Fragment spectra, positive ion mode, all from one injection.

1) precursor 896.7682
(261.2222,84) [C18H29O+], (263.2377,87) [C18H31O+], (337.2749,77) [C21H37O3+], (339.2905,39),
(573.4863,43) [C37H65O4+], (597.4852,592) [C39H65O4+], (599.5000,999) [C39H67O4+], (601.5150,590),
(603.5305,34), (625.5172,47) [C41H69O4+], (861.7304,155) [C57H97O5+ loss of H2O + NH3], (879.7387,960) [C57H99O6+ loss of NH3],
(893.8878,73), (896.7645,810) [C57H102NO6+ precursor]
ID: Level 3: TG 54:6 | C57H98O6 | [M+NH4]+. Eluted at 606 s.

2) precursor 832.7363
(533.4556,67) [C34H61O4+], (535.4716,268) [C34H63O4+], (537.4855,98) [C34H65O4+], (547.4709,63) [C35H63O4+],
(549.4852,18) [C35H65O4+], (559.4711,141) [C36H63O4+], (561.4871,170) [C36H65O4+], (573.4877,195) [C37H65O4+],
(575.5027,239) [C37H67O4+], (587.5026,65) [C38H67O4+], (601.5169,27) [C39H69O4+], (797.6967,16),
(815.7071,52), (832.7363,999) [C52H98NO6+ precursor]
ID: triacylglycerol; TG 49:3; C52H94O6; [M+NH4]+. Eluted at 608 s.

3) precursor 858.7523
(263.2378,39) [C18H31O+], (559.4718,151) [C36H63O4+], (561.4862,916) [C36H65O4+], (563.5028,159) [C36H67O4+],
(573.4865,132) [C37H65O4+], (575.5018,56) [C37H67O4+], (585.4863,85) [C38H65O4+], (587.5027,117) [C38H67O4+],
(599.5020,722) [C39H67O4+], (601.5174,88) [C39H69O4+], (823.7152,42) [C54H95O5+ loss of H2O + NH3], (841.7267,380) [C54H97O6+ loss of NH3],
(855.9969,23), (858.7506,999) [C54H100NO6+ precursor]
ID: Level 3: TG 51:4 | C54H96O6 | [M+NH4]+. Eluted at 608 s.

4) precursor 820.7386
(211.2056,35), (239.2371,32), (263.2375,63) [C18H31O+], (521.4550,684) [C33H61O4+],
(523.4696,999) [C33H63O4+], (547.4693,995) [C35H63O4+], (549.4865,614) [C35H65O4+], (575.5008,950) [C37H67O4+],
(577.5164,204) [C37H69O4+], (603.5333,176) [C39H71O4+], (785.6968,32), (803.7082,95) [C51H95O6+ loss of NH3],
(818.0994,48), (820.7343,706) [C51H98NO6+ precursor]
ID: Lipid: TG 48:2 (C51H94O6, [M+NH4]+). Eluted at 610 s.

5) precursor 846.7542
(237.2226,38), (245.2275,35), (263.2384,114) [C18H31O+], (265.2541,38),
(547.4695,824) [C35H63O4+], (549.4850,999) [C35H65O4+], (573.4846,800) [C37H65O4+], (575.5001,819) [C37H67O4+],
(601.5157,808) [C39H69O4+], (603.5309,72), (811.7167,84) [C53H95O5+ loss of H2O + NH3], (829.7256,434) [C53H97O6+ loss of NH3],
(844.0348,75), (846.7499,658) [C53H100NO6+ precursor]
ID: [M+NH4]+ of TG 50:3, C53H96O6 (rule-based lipid annotation). Eluted at 611 s.

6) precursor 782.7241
(184.0740,136), (239.2374,12), (481.4255,41) [C30H57O4+], (495.4387,84) [C31H59O4+],
(509.4575,583) [C32H61O4+], (523.4713,470) [C33H63O4+], (537.4857,436) [C34H65O4+], (551.5016,76) [C35H67O4+],
(565.5166,57) [C36H69O4+], (782.7207,999) [C48H96NO6+ precursor]
ID: Lipid: TG 45:0 (C48H92O6, [M+NH4]+). Eluted at 613 s.

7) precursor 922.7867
(269.2265,26) [C20H29+], (287.2366,38) [C20H31O+], (313.2542,35) [C22H33O+], (337.2734,37) [C21H37O3+],
(339.2894,45) [C21H39O3+], (575.5012,197) [C37H67O4+], (599.5002,48) [C39H67O4+], (601.5168,477) [C39H69O4+],
(603.5316,148) [C39H71O4+], (623.5012,213) [C41H67O4+], (625.5166,272) [C41H69O4+], (649.5166,154) [C43H69O4+],
(905.7552,263) [C59H101O6+ loss of NH3], (922.7791,999) [C59H104NO6+ precursor]
ID: Level 3: TG 56:7 | C59H100O6 | [M+NH4]+. Eluted at 616 s.

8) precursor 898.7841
(261.2222,60) [C18H29O+], (263.2376,97) [C18H31O+], (337.2744,65) [C21H37O3+], (339.2897,84) [C21H39O3+],
(575.5021,218) [C37H67O4+], (599.5001,902) [C39H67O4+], (601.5153,999), (603.5305,449),
(625.5179,231) [C41H69O4+], (627.5325,54) [C41H71O4+], (863.7465,162) [C57H99O5+ loss of H2O + NH3], (881.7547,937) [C57H101O6+ loss of NH3],
(895.8978,78), (898.7804,784) [C57H104NO6+ precursor]
ID: [M+NH4]+ of TG 54:5, C57H100O6 (rule-based lipid annotation). Eluted at 619 s.

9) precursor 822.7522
(239.2368,27), (265.2529,25), (523.4699,873) [C33H63O4+], (549.4850,999) [C35H65O4+],
(551.5027,346) [C35H67O4+], (577.5163,829) [C37H69O4+], (805.7265,45) [C51H97O6+ loss of NH3], (820.1060,25),
(822.7515,601) [C51H100NO6+ precursor]
ID: [M+NH4]+ of TG 48:1, C51H96O6 (rule-based lipid annotation). Eluted at 620 s.

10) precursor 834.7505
(313.2726,17) [C19H37O3+], (339.2900,13), (535.4714,200) [C34H63O4+], (537.4863,415) [C34H65O4+],
(547.4678,41), (549.4863,109) [C35H65O4+], (551.5032,13), (561.4865,419) [C36H65O4+],
(563.5024,146) [C36H67O4+], (575.5022,377) [C37H67O4+], (577.5174,193) [C37H69O4+], (589.5168,61) [C38H69O4+],
(817.7252,17), (834.7506,999) [C52H100NO6+ precursor]
ID: triacylglycerol; TG 49:2; C52H96O6; [M+NH4]+. Eluted at 621 s.

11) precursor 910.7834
(563.5015,60) [C36H67O4+], (589.5183,164) [C38H69O4+], (591.5343,45) [C38H71O4+], (611.5004,46) [C40H67O4+],
(612.6055,21), (613.5153,42), (623.4998,51) [C41H67O4+], (625.5140,25),
(630.6186,33) [C42H80NO2+], (637.5154,22) [C42H69O4+], (828.7089,80) [C52H94NO6+ loss of C6H10], (892.8450,115),
(893.7533,78), (910.7823,999) [C58H104NO6+ precursor]
ID: Composition C58H104NO6+; not identified further. Likely class: Glycerolipids. Eluted at 621 s.

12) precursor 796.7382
(495.4398,94) [C31H59O4+], (523.4703,999) [C33H63O4+], (537.4865,29), (551.5016,519) [C35H67O4+],
(579.5328,51) [C37H71O4+], (796.7357,959) [C49H98NO6+ precursor]
ID: Lipid: TG 46:0 (C49H94O6, [M+NH4]+). Eluted at 623 s.

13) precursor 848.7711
(239.2375,46) [C16H31O+], (263.2375,30), (265.2533,53) [C18H33O+], (313.2748,44) [C19H37O3+],
(549.4838,999), (551.5000,517), (573.6588,31), (575.4994,974),
(577.0724,27), (577.5140,658), (603.5308,520), (831.7390,170) [C53H99O6+ loss of NH3],
(846.0437,63), (848.7629,479) [C53H102NO6+ precursor]
ID: Lipid: TG 50:2 (C53H98O6, [M+NH4]+). Eluted at 623 s.

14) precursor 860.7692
(339.2891,17), (561.4861,372) [C36H65O4+], (563.5019,481) [C36H67O4+], (565.5157,27) [C36H69O4+],
(573.4860,46) [C37H65O4+], (575.5014,192) [C37H67O4+], (577.5167,23) [C37H69O4+], (587.5010,211) [C38H67O4+],
(589.5164,58) [C38H69O4+], (601.5161,346) [C39H69O4+], (603.5325,99) [C39H71O4+], (842.8287,34),
(843.7409,79) [C54H99O6+ loss of NH3], (860.7653,999) [C54H102NO6+ precursor]
ID: Lipid: TG 51:3 (C54H98O6, [M+NH4]+). Eluted at 623 s.

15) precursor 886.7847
(263.2366,21), (575.4971,29), (587.5009,313) [C38H67O4+], (589.5167,667) [C38H69O4+],
(591.5322,90) [C38H71O4+], (599.5008,363) [C39H67O4+], (601.5163,276) [C39H69O4+], (603.5317,21),
(613.5166,42) [C40H69O4+], (627.5312,20), (851.7452,28) [C56H99O5+ loss of H2O + NH3], (868.8402,46),
(869.7535,226), (886.7792,999) [C56H104NO6+ precursor]
ID: The ion is best explained as C56H104NO6+. Eluted at 624 s.

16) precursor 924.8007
(287.2375,32) [C20H31O+], (313.2564,106), (339.2899,73) [C21H39O3+], (575.5029,135) [C37H67O4+],
(577.5175,433) [C37H69O4+], (601.5172,207) [C39H69O4+], (603.5333,372) [C39H71O4+], (625.5167,582) [C41H69O4+],
(627.5325,189) [C41H71O4+], (651.5326,484) [C43H71O4+], (889.7617,41) [C59H101O5+ loss of H2O + NH3], (907.7719,484) [C59H103O6+ loss of NH3],
(921.8206,34), (924.7950,999) [C59H106NO6+ precursor]
ID: Level 3: TG 56:6 | C59H102O6 | [M+NH4]+. Eluted at 624 s.

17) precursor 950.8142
(313.2535,17) [C22H33O+], (339.2887,15) [C21H39O3+], (577.5175,23) [C37H69O4+], (601.5182,20) [C39H69O4+],
(603.5342,212) [C39H71O4+], (625.5159,17) [C41H69O4+], (627.5330,16) [C41H71O4+], (629.5491,56) [C41H73O4+],
(649.5195,36) [C43H69O4+], (651.5334,130) [C43H71O4+], (653.5480,50) [C43H73O4+], (677.5507,26) [C45H73O4+],
(933.7902,115) [C61H105O6+ loss of NH3], (950.8159,999) [C61H108NO6+ precursor]
ID: Lipid: TG 58:7 (C61H104O6, [M+NH4]+). Eluted at 630 s.

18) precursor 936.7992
(80.0508,124), (264.2703,21) [C18H34N+], (589.5095,11), (591.5383,35),
(613.8925,39), (614.6181,32), (614.8944,45), (632.6342,68) [C42H82NO2+],
(649.5200,13) [C43H69O4+], (854.7261,52) [C54H96NO6+ loss of C6H10], (901.8439,18), (918.8612,114),
(919.7642,11), (936.8012,999) [C60H106NO6+ precursor]
ID: Composition C60H106NO6+; not identified further. Likely class: Glycerolipids. Eluted at 632 s.

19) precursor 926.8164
(289.2531,25) [C20H33O+], (315.2694,43) [C22H35O+], (339.2906,38) [C21H39O3+], (577.5186,300) [C37H69O4+],
(599.5009,52) [C39H67O4+], (601.5177,114) [C39H69O4+], (603.5341,303) [C39H71O4+], (625.5182,112) [C41H69O4+],
(627.5334,448) [C41H71O4+], (629.5493,229) [C41H73O4+], (653.5494,272) [C43H73O4+], (891.7761,44) [C59H103O5+ loss of H2O + NH3],
(909.7888,360) [C59H105O6+ loss of NH3], (926.8120,999) [C59H108NO6+ precursor]
ID: Level 3: TG 56:5 | C59H104O6 | [M+NH4]+. Eluted at 635 s.

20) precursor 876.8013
(265.2526,75) [C18H33O+], (575.5020,39), (575.6730,41), (577.5154,999),
(578.5296,69), (578.8871,49), (579.0933,84), (579.2792,50),
(579.4590,47) [C35H63O6+], (603.5311,788) [C39H71O4+], (605.5372,43), (859.7718,171) [C55H103O6+ loss of NH3],
(873.9864,60), (876.7956,450) [C55H106NO6+ precursor]
ID: Level 3: TG 52:2 | C55H102O6 | [M+NH4]+. Eluted at 636 s.

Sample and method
Sample origin: Homo sapiens
Sample: material: fasted plasma; clinical group: healthy control; method: positive mode QTOF
Study: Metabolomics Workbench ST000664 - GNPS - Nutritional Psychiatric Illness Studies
